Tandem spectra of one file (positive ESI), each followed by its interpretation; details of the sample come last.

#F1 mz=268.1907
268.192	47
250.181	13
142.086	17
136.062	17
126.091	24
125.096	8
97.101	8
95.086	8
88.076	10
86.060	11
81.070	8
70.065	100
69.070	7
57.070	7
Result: Ion formula C15H26NO3+; adduct and structure open. tR 7.7 min.
Peak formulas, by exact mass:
  57.070 = C4H9+
  69.070 = C5H9+
  70.065 = C4H8N+
  81.070 = C6H9+
  86.060 = C4H8NO+
  88.076 = C4H10NO+
  95.086 = C7H11+
  97.101 = C7H13+
  125.096 = C8H13O+
  126.091 = C7H12NO+
  142.086 = C7H12NO2+
  250.181 = C15H24NO2+ (loss of H2O)
  268.192 = C15H26NO3+ (precursor)

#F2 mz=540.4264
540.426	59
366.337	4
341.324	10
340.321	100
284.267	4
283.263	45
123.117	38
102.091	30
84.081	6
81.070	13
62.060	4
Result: Ion formula C31H58NO6+; adduct and structure open. Class: Fatty Acyls. tR 7.5 min.
Peak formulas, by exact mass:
  62.060 = C2H8NO+
  81.070 = C6H9+
  84.081 = C5H10N+
  102.091 = C5H12NO+
  123.117 = C9H15+
  283.263 = C18H35O2+
  340.321 = C21H42NO2+
  366.337 = C23H44NO2+
  540.426 = C31H58NO6+ (precursor)

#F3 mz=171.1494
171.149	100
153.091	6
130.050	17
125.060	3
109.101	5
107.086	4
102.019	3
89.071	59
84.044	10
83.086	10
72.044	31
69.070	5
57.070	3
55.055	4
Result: C9H19N2O+; most likely C9H18N2O as [M+H]+. No structure assigned. tR 7.5 min.
Candidates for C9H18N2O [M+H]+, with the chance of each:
  3-Cyclohexyl-1,1-dimethylurea, CN(C)C(=O)NC1CCCCC1: 14%
  not listed: 86%
Peak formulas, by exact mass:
  55.055 = C4H7+
  57.070 = C4H9+
  69.070 = C5H9+
  72.044 = C3H6NO+ (loss of C6H13N)
  83.086 = C6H11+ (loss of C3H8N2O)
  84.044 = C4H6NO+ (loss of C5H13N)
  89.071 = C3H9N2O+ (loss of C6H10)
  107.086 = C8H11+ (loss of CH8N2O)
  109.101 = C8H13+ (loss of CH6N2O)
  171.149 = C9H19N2O+ (precursor)

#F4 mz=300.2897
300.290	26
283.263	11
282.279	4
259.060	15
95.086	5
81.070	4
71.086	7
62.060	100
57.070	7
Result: [M+H]+ of Palmitoylethanolamide (C18H37NO2); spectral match. C(CCCC)CCCCCCCCCCC(=O)NCCO Chain isomers are possible. tR 7.6 min.
Peak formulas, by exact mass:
  57.070 = C4H9+
  62.060 = C2H8NO+
  71.086 = C5H11+
  81.070 = C6H9+
  95.086 = C7H11+
  282.279 = C18H36NO+ (loss of H2O)
  283.263 = C18H35O2+ (loss of NH3)
  300.290 = C18H38NO2+ (precursor)

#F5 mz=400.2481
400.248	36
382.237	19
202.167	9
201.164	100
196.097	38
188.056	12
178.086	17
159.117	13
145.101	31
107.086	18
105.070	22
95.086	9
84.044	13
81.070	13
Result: Putatively Altersetin (C24H33NO4, [M+H]+): CC=CC=CC1C=CC2CC(C)CCC2C1(C)C(O)=C1C(=O)C(C(C)O)N=C1O The spectrum does not separate it from CC=CC=CC1C=CC2CC(C)CCC2C1(C)C(=O)c1c(O)[nH]c(C(C)O)c1O. tR 7.8 min.
Peak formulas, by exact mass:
  81.070 = C6H9+
  84.044 = C4H6NO+
  95.086 = C7H11+
  105.070 = C8H9+
  107.086 = C8H11+
  145.101 = C11H13+
  159.117 = C12H15+
  178.086 = C10H12NO2+
  196.097 = C10H14NO3+
  201.164 = C15H21+
  382.237 = C24H32NO3+ (loss of H2O)
  400.248 = C24H34NO4+ (precursor)

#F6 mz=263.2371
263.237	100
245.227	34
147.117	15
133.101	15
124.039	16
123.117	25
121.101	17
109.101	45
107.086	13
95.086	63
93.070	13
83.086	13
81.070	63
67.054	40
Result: Ion formula C18H31O+; adduct and structure open. Class: Fatty Acyls. tR 7.5 min.
Peak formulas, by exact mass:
  67.054 = C5H7+
  81.070 = C6H9+
  83.086 = C6H11+
  93.070 = C7H9+
  95.086 = C7H11+
  107.086 = C8H11+
  109.101 = C8H13+
  123.117 = C9H15+
  133.101 = C10H13+
  147.117 = C11H15+
  245.227 = C18H29+ (loss of H2O)
  263.237 = C18H31O+ (precursor)

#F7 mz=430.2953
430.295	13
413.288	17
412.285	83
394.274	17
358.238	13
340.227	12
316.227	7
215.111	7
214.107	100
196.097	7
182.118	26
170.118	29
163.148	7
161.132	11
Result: Level 2: C26H39NO4 | [M+H]+ | CCC(C)c1c(O)c(C(=O)C2C3C(C)CC(C)CC3C=CC2C2(C)OC2C)c(O)n1C. tR 7.5 min.
Peak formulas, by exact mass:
  161.132 = C12H17+
  163.148 = C12H19+
  170.118 = C9H16NO2+
  182.118 = C10H16NO2+
  196.097 = C10H14NO3+
  214.107 = C10H16NO4+
  316.227 = C20H30NO2+
  340.227 = C22H30NO2+ (loss of C4H10O2)
  358.238 = C22H32NO3+ (loss of C4H8O)
  394.274 = C26H36NO2+ (loss of 2 H2O)
  412.285 = C26H38NO3+ (loss of H2O)
  430.295 = C26H40NO4+ (precursor)

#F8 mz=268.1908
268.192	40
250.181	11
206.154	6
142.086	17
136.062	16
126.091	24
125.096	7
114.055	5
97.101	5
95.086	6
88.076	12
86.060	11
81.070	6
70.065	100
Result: Ion formula C15H26NO3+; adduct and structure open. tR 7.5 min.
Candidates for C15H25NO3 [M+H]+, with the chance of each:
  1-(2-hydroxypyrrolidin-1-yl)-2-methyldec-8-ene-1,3-dione, CC=CCCCCC(=O)C(C)C(=O)N1CCCC1O: 8%
  CC=CC(O)CCCC1OC2CCCN2C(=O)C1C: 4%
  not listed: 88%
Peak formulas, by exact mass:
  70.065 = C4H8N+
  81.070 = C6H9+
  86.060 = C4H8NO+
  88.076 = C4H10NO+
  95.086 = C7H11+
  97.101 = C7H13+
  114.055 = C5H8NO2+
  125.096 = C8H13O+
  126.091 = C7H12NO+
  142.086 = C7H12NO2+
  206.154 = C13H20NO+ (loss of C2H6O2)
  250.181 = C15H24NO2+ (loss of H2O)
  268.192 = C15H26NO3+ (precursor)

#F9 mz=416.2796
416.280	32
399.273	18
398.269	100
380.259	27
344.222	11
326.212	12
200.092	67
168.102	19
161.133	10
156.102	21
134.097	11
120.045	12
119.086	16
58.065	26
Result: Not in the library, but it fragments like a known compound (CCC(C)c1c(O)c(C(=O)C2C3C(C)CC(C)CC3C=CC2C2(C)OC2C)c(O)n1C) offset by -14.0157 = -CH2. (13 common, 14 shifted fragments) That gives C25H37NO4 ([M+H]+). The scaffold is a hypothesis. tR 7.7 min.
Peak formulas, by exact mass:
  119.086 = C9H11+
  156.102 = C8H14NO2+
  161.133 = C12H17+
  168.102 = C9H14NO2+
  200.092 = C9H14NO4+
  326.212 = C21H28NO2+ (loss of C4H10O2)
  344.222 = C21H30NO3+ (loss of C4H8O)
  380.259 = C25H34NO2+ (loss of 2 H2O)
  398.269 = C25H36NO3+ (loss of H2O)
  416.280 = C25H38NO4+ (precursor)

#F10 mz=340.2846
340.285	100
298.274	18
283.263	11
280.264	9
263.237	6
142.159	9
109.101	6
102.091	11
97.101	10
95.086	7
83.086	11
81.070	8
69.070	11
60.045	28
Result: Ion formula C20H38NO3+; adduct and structure open. tR 7.4 min.
Peak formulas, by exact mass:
  60.045 = C2H6NO+
  69.070 = C5H9+
  81.070 = C6H9+
  83.086 = C6H11+
  95.086 = C7H11+
  97.101 = C7H13+
  102.091 = C5H12NO+
  109.101 = C8H13+
  142.159 = C9H20N+
  263.237 = C18H31O+ (loss of C2H7NO2)
  280.264 = C18H34NO+ (loss of C2H4O2)
  283.263 = C18H35O2+ (loss of C2H3NO)
  298.274 = C18H36NO2+ (loss of C2H2O)
  340.285 = C20H38NO3+ (precursor)

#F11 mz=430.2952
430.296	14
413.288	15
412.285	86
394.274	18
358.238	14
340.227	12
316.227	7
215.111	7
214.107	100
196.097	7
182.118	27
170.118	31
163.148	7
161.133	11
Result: C26H39NO4, [M+H]+, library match (level 2). SMILES CCC(C)c1c(O)c(C(=O)C2C3C(C)CC(C)CC3C=CC2C2(C)OC2C)c(O)n1C Stereochemistry is not determined. tR 7.7 min.
Peak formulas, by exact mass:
  161.133 = C12H17+
  163.148 = C12H19+
  170.118 = C9H16NO2+
  182.118 = C10H16NO2+
  196.097 = C10H14NO3+
  214.107 = C10H16NO4+
  316.227 = C20H30NO2+
  340.227 = C22H30NO2+ (loss of C4H10O2)
  358.238 = C22H32NO3+ (loss of C4H8O)
  394.274 = C26H36NO2+ (loss of 2 H2O)
  412.285 = C26H38NO3+ (loss of H2O)
  430.296 = C26H40NO4+ (precursor)

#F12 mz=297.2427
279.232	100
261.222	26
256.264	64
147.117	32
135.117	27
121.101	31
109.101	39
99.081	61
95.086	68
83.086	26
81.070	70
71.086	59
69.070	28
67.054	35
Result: Ion formula C18H33O3+; adduct and structure open. tR 7.5 min.
Peak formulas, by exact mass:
  67.054 = C5H7+
  69.070 = C5H9+
  71.086 = C5H11+
  81.070 = C6H9+
  83.086 = C6H11+
  95.086 = C7H11+
  99.081 = C6H11O+
  109.101 = C8H13+
  135.117 = C10H15+
  147.117 = C11H15+
  261.222 = C18H29O+ (loss of 2 H2O)
  279.232 = C18H31O2+ (loss of H2O)

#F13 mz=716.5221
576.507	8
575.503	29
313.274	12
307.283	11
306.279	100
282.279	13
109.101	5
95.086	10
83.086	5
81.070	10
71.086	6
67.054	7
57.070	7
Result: [M+H]+ of PE 34:2, C39H74NO8P. tR 7.4 min.
Peak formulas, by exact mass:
  57.070 = C4H9+
  67.054 = C5H7+
  71.086 = C5H11+
  81.070 = C6H9+
  83.086 = C6H11+
  95.086 = C7H11+
  109.101 = C8H13+
  282.279 = C18H36NO+
  306.279 = C20H36NO+
  313.274 = C19H37O3+
  575.503 = C37H67O4+

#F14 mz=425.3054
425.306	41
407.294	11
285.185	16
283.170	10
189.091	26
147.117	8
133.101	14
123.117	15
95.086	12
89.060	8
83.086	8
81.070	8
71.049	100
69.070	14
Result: Ion formula C28H41O3+; adduct and structure open. tR 7.3 min.
Peak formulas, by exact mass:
  69.070 = C5H9+
  71.049 = C4H7O+
  81.070 = C6H9+
  83.086 = C6H11+
  95.086 = C7H11+
  123.117 = C9H15+
  133.101 = C10H13+
  147.117 = C11H15+
  189.091 = C12H13O2+
  283.170 = C19H23O2+
  285.185 = C19H25O2+
  407.294 = C28H39O2+ (loss of H2O)
  425.306 = C28H41O3+ (precursor)

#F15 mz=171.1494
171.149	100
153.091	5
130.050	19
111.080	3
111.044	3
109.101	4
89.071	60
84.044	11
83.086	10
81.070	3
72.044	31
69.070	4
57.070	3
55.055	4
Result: C9H19N2O+; most likely C9H18N2O as [M+H]+. No structure assigned. tR 7.7 min.
Candidates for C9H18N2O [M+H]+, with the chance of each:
  3-Cyclohexyl-1,1-dimethylurea, CN(C)C(=O)NC1CCCCC1: 14%
  not listed: 86%
Peak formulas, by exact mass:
  55.055 = C4H7+
  57.070 = C4H9+
  69.070 = C5H9+
  72.044 = C3H6NO+ (loss of C6H13N)
  81.070 = C6H9+ (loss of C3H10N2O)
  83.086 = C6H11+ (loss of C3H8N2O)
  84.044 = C4H6NO+ (loss of C5H13N)
  89.071 = C3H9N2O+ (loss of C6H10)
  109.101 = C8H13+ (loss of CH6N2O)
  111.080 = C7H11O+ (loss of C2H8N2)
  171.149 = C9H19N2O+ (precursor)

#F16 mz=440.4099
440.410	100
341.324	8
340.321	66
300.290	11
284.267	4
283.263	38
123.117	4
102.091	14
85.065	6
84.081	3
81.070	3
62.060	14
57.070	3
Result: C27H54NO3+; most likely C27H53NO3 as [M+H]+. No structure assigned. tR 7.3 min.
Candidates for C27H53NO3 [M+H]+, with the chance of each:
  CCCCCCCCCCCCCCCC(=O)OCCN1C(C)(C)CC(O)CC1(C)C (in silico): 20%
  not listed: 80%
Peak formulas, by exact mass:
  57.070 = C4H9+
  62.060 = C2H8NO+
  81.070 = C6H9+
  84.081 = C5H10N+
  85.065 = C5H9O+
  102.091 = C5H12NO+
  123.117 = C9H15+
  283.263 = C18H35O2+
  300.290 = C18H38NO2+
  340.321 = C21H42NO2+
  440.410 = C27H54NO3+ (precursor)

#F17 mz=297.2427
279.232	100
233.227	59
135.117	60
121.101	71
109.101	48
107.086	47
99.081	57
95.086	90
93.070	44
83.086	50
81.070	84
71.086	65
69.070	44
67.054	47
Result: Ion formula C18H33O3+; adduct and structure open. tR 7.3 min.
Peak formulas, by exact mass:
  67.054 = C5H7+
  69.070 = C5H9+
  71.086 = C5H11+
  81.070 = C6H9+
  83.086 = C6H11+
  93.070 = C7H9+
  95.086 = C7H11+
  99.081 = C6H11O+
  107.086 = C8H11+
  109.101 = C8H13+
  135.117 = C10H15+
  233.227 = C17H29+ (loss of CH2O2 + H2O)
  279.232 = C18H31O2+ (loss of H2O)

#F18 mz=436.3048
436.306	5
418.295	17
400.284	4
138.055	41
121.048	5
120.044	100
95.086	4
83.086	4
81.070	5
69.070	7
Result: Ion formula C25H42NO5+; adduct and structure open. tR 7.4 min.
Peak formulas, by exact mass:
  69.070 = C5H9+
  81.070 = C6H9+
  83.086 = C6H11+
  95.086 = C7H11+
  120.044 = C7H6NO+
  138.055 = C7H8NO2+
  400.284 = C25H38NO3+ (loss of 2 H2O)
  418.295 = C25H40NO4+ (loss of H2O)
  436.306 = C25H42NO5+ (precursor)

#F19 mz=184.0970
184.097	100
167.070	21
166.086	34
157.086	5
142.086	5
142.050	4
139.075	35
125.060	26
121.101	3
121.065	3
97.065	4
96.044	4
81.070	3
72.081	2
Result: C9H14NO3+; most likely C9H13NO3 as [M+H]+. No structure assigned. tR 7.5 min.
Candidates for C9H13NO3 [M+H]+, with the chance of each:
  3-Aipta, CC(=O)C1=C(O)C(C(C)C)NC1=O: 15%
  not listed: 85%
Peak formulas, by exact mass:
  72.081 = C4H10N+
  81.070 = C6H9+
  96.044 = C5H6NO+ (loss of C4H8O2)
  97.065 = C6H9O+ (loss of C3H5NO2)
  121.065 = C8H9O+ (loss of CH5NO2)
  125.060 = C7H9O2+ (loss of C2H5NO)
  139.075 = C8H11O2+ (loss of CH3NO)
  142.050 = C6H8NO3+ (loss of C3H6)
  142.086 = C7H12NO2+ (loss of C2H2O)
  157.086 = C8H13O3+ (loss of HCN)
  166.086 = C9H12NO2+ (loss of H2O)
  167.070 = C9H11O3+ (loss of NH3)
  184.097 = C9H14NO3+ (precursor)

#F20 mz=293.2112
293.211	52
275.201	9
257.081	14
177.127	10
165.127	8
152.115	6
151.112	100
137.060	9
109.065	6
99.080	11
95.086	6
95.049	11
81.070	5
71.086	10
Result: Ion formula C18H29O3+; adduct and structure open. tR 7.3 min.
Peak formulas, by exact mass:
  71.086 = C5H11+
  81.070 = C6H9+
  95.049 = C6H7O+
  95.086 = C7H11+
  99.080 = C6H11O+
  109.065 = C7H9O+
  137.060 = C8H9O2+
  151.112 = C10H15O+
  165.127 = C11H17O+
  177.127 = C12H17O+
  275.201 = C18H27O2+ (loss of H2O)
  293.211 = C18H29O3+ (precursor)

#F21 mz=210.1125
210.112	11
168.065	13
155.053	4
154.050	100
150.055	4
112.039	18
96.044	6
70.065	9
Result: Ion formula C11H16NO3+; adduct and structure open. tR 7.4 min.
Peak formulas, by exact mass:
  70.065 = C4H8N+
  96.044 = C5H6NO+
  112.039 = C5H6NO2+ (loss of C6H10O)
  150.055 = C8H8NO2+ (loss of C3H8O)
  154.050 = C7H8NO3+ (loss of C4H8)
  168.065 = C8H10NO3+ (loss of C3H6)
  210.112 = C11H16NO3+ (precursor)

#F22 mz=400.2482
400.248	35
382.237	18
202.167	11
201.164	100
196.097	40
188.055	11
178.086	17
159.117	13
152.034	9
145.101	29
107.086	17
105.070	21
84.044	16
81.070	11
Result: [M+H]+ of C24H33NO4. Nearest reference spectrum Altersetin, CC=CC=CC1C=CC2CC(C)CCC2C1(C)C(O)=C1C(=O)C(C(C)O)N=C1O; the fit is partial, so an isomer is as likely. The isomer CC=CC=CC1C=CC2CC(C)CCC2C1(C)C(=O)c1c(O)[nH]c(C(C)O)c1O fits about as well. tR 7.4 min.
Peak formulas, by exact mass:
  81.070 = C6H9+
  84.044 = C4H6NO+
  105.070 = C8H9+
  107.086 = C8H11+
  145.101 = C11H13+
  152.034 = C7H6NO3+
  159.117 = C12H15+
  178.086 = C10H12NO2+
  196.097 = C10H14NO3+
  201.164 = C15H21+
  382.237 = C24H32NO3+ (loss of H2O)
  400.248 = C24H34NO4+ (precursor)

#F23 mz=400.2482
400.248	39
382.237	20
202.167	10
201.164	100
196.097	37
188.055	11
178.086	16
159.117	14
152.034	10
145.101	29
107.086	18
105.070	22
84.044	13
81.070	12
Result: Neutral formula C24H33NO4 ([M+H]+); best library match Altersetin, SMILES CC=CC=CC1C=CC2CC(C)CCC2C1(C)C(O)=C1C(=O)C(C(C)O)N=C1O. Ambiguous: CC=CC=CC1C=CC2CC(C)CCC2C1(C)C(=O)c1c(O)[nH]c(C(C)O)c1O fits too. tR 7.6 min.
Peak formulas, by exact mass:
  81.070 = C6H9+
  84.044 = C4H6NO+
  105.070 = C8H9+
  107.086 = C8H11+
  145.101 = C11H13+
  152.034 = C7H6NO3+
  159.117 = C12H15+
  178.086 = C10H12NO2+
  196.097 = C10H14NO3+
  201.164 = C15H21+
  382.237 = C24H32NO3+ (loss of H2O)
  400.248 = C24H34NO4+ (precursor)

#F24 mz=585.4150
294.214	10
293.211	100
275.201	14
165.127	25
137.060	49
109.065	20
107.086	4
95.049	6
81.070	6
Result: Ion formula C36H57O6+; adduct and structure open. tR 7.4 min.
Peak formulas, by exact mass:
  81.070 = C6H9+
  95.049 = C6H7O+
  107.086 = C8H11+
  109.065 = C7H9O+
  137.060 = C8H9O2+
  165.127 = C11H17O+
  275.201 = C18H27O2+
  293.211 = C18H29O3+

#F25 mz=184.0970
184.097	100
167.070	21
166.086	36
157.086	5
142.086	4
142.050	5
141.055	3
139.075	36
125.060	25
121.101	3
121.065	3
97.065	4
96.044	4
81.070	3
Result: C9H14NO3+; most likely C9H13NO3 as [M+H]+. No structure assigned. tR 7.3 min.
Candidates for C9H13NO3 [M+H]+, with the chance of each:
  3-Aipta, CC(=O)C1=C(O)C(C(C)C)NC1=O: 15%
  not listed: 85%
Peak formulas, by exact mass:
  81.070 = C6H9+
  96.044 = C5H6NO+ (loss of C4H8O2)
  97.065 = C6H9O+ (loss of C3H5NO2)
  121.065 = C8H9O+ (loss of CH5NO2)
  125.060 = C7H9O2+ (loss of C2H5NO)
  139.075 = C8H11O2+ (loss of CH3NO)
  141.055 = C7H9O3+ (loss of C2H5N)
  142.050 = C6H8NO3+ (loss of C3H6)
  142.086 = C7H12NO2+ (loss of C2H2O)
  157.086 = C8H13O3+ (loss of HCN)
  166.086 = C9H12NO2+ (loss of H2O)
  167.070 = C9H11O3+ (loss of NH3)
  184.097 = C9H14NO3+ (precursor)

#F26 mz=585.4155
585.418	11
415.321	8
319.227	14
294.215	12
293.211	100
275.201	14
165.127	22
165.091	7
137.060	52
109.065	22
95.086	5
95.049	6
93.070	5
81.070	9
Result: Ion formula C36H57O6+; adduct and structure open. tR 7.7 min.
Peak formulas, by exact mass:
  81.070 = C6H9+
  93.070 = C7H9+
  95.049 = C6H7O+
  95.086 = C7H11+
  109.065 = C7H9O+
  137.060 = C8H9O2+
  165.091 = C10H13O2+
  165.127 = C11H17O+
  275.201 = C18H27O2+
  293.211 = C18H29O3+
  319.227 = C20H31O3+
  415.321 = C27H43O3+
  585.418 = C36H57O6+ (precursor)

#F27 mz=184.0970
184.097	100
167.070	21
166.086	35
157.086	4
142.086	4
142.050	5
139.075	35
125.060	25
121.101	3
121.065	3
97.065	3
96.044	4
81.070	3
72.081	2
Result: C9H14NO3+; most likely C9H13NO3 as [M+H]+. No structure assigned. tR 7.7 min.
Candidates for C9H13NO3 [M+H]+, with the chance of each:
  3-Aipta, CC(=O)C1=C(O)C(C(C)C)NC1=O: 15%
  not listed: 85%
Peak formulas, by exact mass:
  72.081 = C4H10N+
  81.070 = C6H9+
  96.044 = C5H6NO+ (loss of C4H8O2)
  97.065 = C6H9O+ (loss of C3H5NO2)
  121.065 = C8H9O+ (loss of CH5NO2)
  125.060 = C7H9O2+ (loss of C2H5NO)
  139.075 = C8H11O2+ (loss of CH3NO)
  142.050 = C6H8NO3+ (loss of C3H6)
  142.086 = C7H12NO2+ (loss of C2H2O)
  157.086 = C8H13O3+ (loss of HCN)
  166.086 = C9H12NO2+ (loss of H2O)
  167.070 = C9H11O3+ (loss of NH3)
  184.097 = C9H14NO3+ (precursor)

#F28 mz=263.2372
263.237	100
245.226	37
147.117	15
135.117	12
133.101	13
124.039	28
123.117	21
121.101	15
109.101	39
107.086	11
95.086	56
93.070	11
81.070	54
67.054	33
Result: Ion formula C18H31O+; adduct and structure open. tR 7.7 min.
Peak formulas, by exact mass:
  67.054 = C5H7+
  81.070 = C6H9+
  93.070 = C7H9+
  95.086 = C7H11+
  107.086 = C8H11+
  109.101 = C8H13+
  123.117 = C9H15+
  133.101 = C10H13+
  135.117 = C10H15+
  147.117 = C11H15+
  245.226 = C18H29+ (loss of H2O)
  263.237 = C18H31O+ (precursor)

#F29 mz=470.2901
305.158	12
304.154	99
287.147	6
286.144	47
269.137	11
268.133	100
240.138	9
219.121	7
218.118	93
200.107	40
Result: Tentative composition C28H40NO5+. tR 7.6 min.
Peak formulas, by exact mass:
  200.107 = C13H14NO+
  218.118 = C13H16NO2+
  240.138 = C16H18NO+
  268.133 = C17H18NO2+
  286.144 = C17H20NO3+
  304.154 = C17H22NO4+

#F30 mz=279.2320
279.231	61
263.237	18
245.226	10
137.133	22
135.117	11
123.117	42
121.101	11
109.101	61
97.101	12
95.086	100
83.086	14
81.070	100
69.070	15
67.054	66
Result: Ion formula C18H31O2+; adduct and structure open. Class: Fatty Acyls. tR 7.7 min.
Peak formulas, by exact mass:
  67.054 = C5H7+
  69.070 = C5H9+
  81.070 = C6H9+
  83.086 = C6H11+
  95.086 = C7H11+
  97.101 = C7H13+
  109.101 = C8H13+
  123.117 = C9H15+
  135.117 = C10H15+
  137.133 = C10H17+
  279.231 = C18H31O2+ (precursor)

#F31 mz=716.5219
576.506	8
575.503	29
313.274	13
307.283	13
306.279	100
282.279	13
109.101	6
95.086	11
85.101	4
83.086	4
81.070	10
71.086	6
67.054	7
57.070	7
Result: [M+H]+ of PE 34:2, C39H74NO8P. tR 7.7 min.
Peak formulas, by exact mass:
  57.070 = C4H9+
  67.054 = C5H7+
  71.086 = C5H11+
  81.070 = C6H9+
  83.086 = C6H11+
  85.101 = C6H13+
  95.086 = C7H11+
  109.101 = C8H13+
  282.279 = C18H36NO+
  306.279 = C20H36NO+
  313.274 = C19H37O3+
  575.503 = C37H67O4+

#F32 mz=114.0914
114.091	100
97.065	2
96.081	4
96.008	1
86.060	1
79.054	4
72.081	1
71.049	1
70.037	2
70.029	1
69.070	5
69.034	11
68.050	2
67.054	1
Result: Ion formula C6H12NO+; adduct and structure open. tR 7.7 min.
Peak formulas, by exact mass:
  67.054 = C5H7+ (loss of CH5NO)
  68.050 = C4H6N+ (loss of C2H6O)
  69.034 = C4H5O+ (loss of C2H7N)
  69.070 = C5H9+ (loss of CH3NO)
  70.029 = C3H4NO+ (loss of C3H8)
  71.049 = C4H7O+ (loss of C2H5N)
  72.081 = C4H10N+ (loss of C2H2O)
  79.054 = C6H7+ (loss of H2O + NH3)
  86.060 = C4H8NO+ (loss of C2H4)
  96.081 = C6H10N+ (loss of H2O)
  97.065 = C6H9O+ (loss of NH3)
  114.091 = C6H12NO+ (precursor)

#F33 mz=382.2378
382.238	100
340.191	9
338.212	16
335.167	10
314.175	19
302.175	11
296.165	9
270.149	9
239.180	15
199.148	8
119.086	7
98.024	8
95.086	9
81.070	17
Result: Ion formula C24H32NO3+; adduct and structure open. tR 7.5 min.
Candidates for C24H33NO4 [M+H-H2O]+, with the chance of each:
  Altersetin, CC=CC=CC1C=CC2CC(C)CCC2C1(C)C(O)=C1C(=O)NC(C(C)O)C1=O: 30%
  not listed: 70%
Peak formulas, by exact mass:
  81.070 = C6H9+
  95.086 = C7H11+
  98.024 = C4H4NO2+
  119.086 = C9H11+
  199.148 = C15H19+
  239.180 = C18H23+
  270.149 = C17H20NO2+
  296.165 = C19H22NO2+ (loss of C5H10O)
  302.175 = C18H24NO3+ (loss of C6H8)
  314.175 = C19H24NO3+ (loss of C5H8)
  338.212 = C22H28NO2+ (loss of C2H4O)
  340.191 = C21H26NO3+ (loss of C3H6)
  382.238 = C24H32NO3+ (precursor)

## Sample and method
Organism or sample type: Alternaria
MS platform: Q Exactive
Preparation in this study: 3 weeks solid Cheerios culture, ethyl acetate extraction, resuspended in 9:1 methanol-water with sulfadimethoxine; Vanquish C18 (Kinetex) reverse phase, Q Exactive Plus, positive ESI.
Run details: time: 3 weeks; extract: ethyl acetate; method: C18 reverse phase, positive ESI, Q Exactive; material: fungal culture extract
Title: Chemical and Genetic Fungal Diversity
